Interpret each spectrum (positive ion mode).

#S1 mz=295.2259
67.0541 / 48 (C5H7+)
69.0697 / 40 (C5H9+)
71.0853 / 34 (C5H11+)
81.0696 / 65 (C6H9+)
83.0851 / 39 (C6H11+)
93.0695 / 55 (C7H9+)
95.0851 / 58 (C7H11+)
97.1008 / 32 (C7H13+)
99.0800 / 42 (C6H11O+)
107.0851 / 49 (C8H11+)
109.1007 / 52 (C8H13+)
111.0800 / 32 (C7H11O+)
121.1007 / 43 (C9H13+)
125.0957 / 45 (C8H13O+)
133.1005 / 34 (C10H13+)
165.1268 / 37 (C11H17O+)
277.2147 / 100 (C18H29O2+ (loss of H2O))
295.2272 / 93 (C18H31O3+ (precursor))
Ion formula C18H31O3+; adduct and structure open. Estimated probability 1.00. Elutes at 8.5 min.

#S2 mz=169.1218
67.0541 / 6 (C5H7+)
69.0697 / 46 (C5H9+)
81.0696 / 22 (C6H9+ (loss of C4H8O2))
95.0851 / 8 (C7H11+ (loss of C3H6O2))
107.0851 / 29 (C8H11+ (loss of C2H6O2))
109.0644 / 8 (C7H9O+ (loss of C3H8O))
109.1008 / 21 (C8H13+ (loss of C2H4O2))
113.0594 / 4 (C6H9O2+ (loss of C4H8))
123.1163 / 81 (C9H15+ (loss of CH2O2))
125.0957 / 9 (C8H13O+ (loss of C2H4O))
135.0799 / 23 (C9H11O+ (loss of CH6O))
151.1110 / 12 (C10H15O+ (loss of H2O))
153.0904 / 47 (C9H13O2+ (loss of CH4))
169.1216 / 100 (C10H17O2+ (precursor))
Likely formula C10H16O2 ([M+H]+, ion C10H17O2+). Estimated probability 0.94. Elutes at 8.5 min.

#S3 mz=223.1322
81.0696 / 25 (C6H9+)
93.0695 / 23 (C7H9+)
95.0852 / 39 (C7H11+)
105.0694 / 22 (C8H9+)
107.0849 / 31 (C8H11+)
109.1008 / 23 (C8H13+)
119.0851 / 100 (C9H11+)
121.1007 / 31 (C9H13+)
123.0799 / 25 (C8H11O+)
135.1163 / 37 (C10H15+ (loss of C3H4O3))
145.1006 / 29 (C11H13+ (loss of C2H6O3))
159.1162 / 81 (C12H15+ (loss of CH2O2 + H2O))
163.1111 / 47 (C11H15O+ (loss of C2H4O2))
165.0902 / 22 (C10H13O2+ (loss of C3H6O))
177.1267 / 54 (C12H17O+ (loss of CH2O2))
181.1213 / 26 (C11H17O2+ (loss of C2H2O))
205.1214 / 23 (C13H17O2+ (loss of H2O))
223.1321 / 92 (C13H19O3+ (precursor))
Ion formula C13H19O3+; adduct and structure open. Estimated probability 1.00. Elutes at 8.5 min.

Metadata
Source given for the study: environmental samples
Method: laboratory 16
Material: algae extract
Extract: PPL solid-phase extraction
Study: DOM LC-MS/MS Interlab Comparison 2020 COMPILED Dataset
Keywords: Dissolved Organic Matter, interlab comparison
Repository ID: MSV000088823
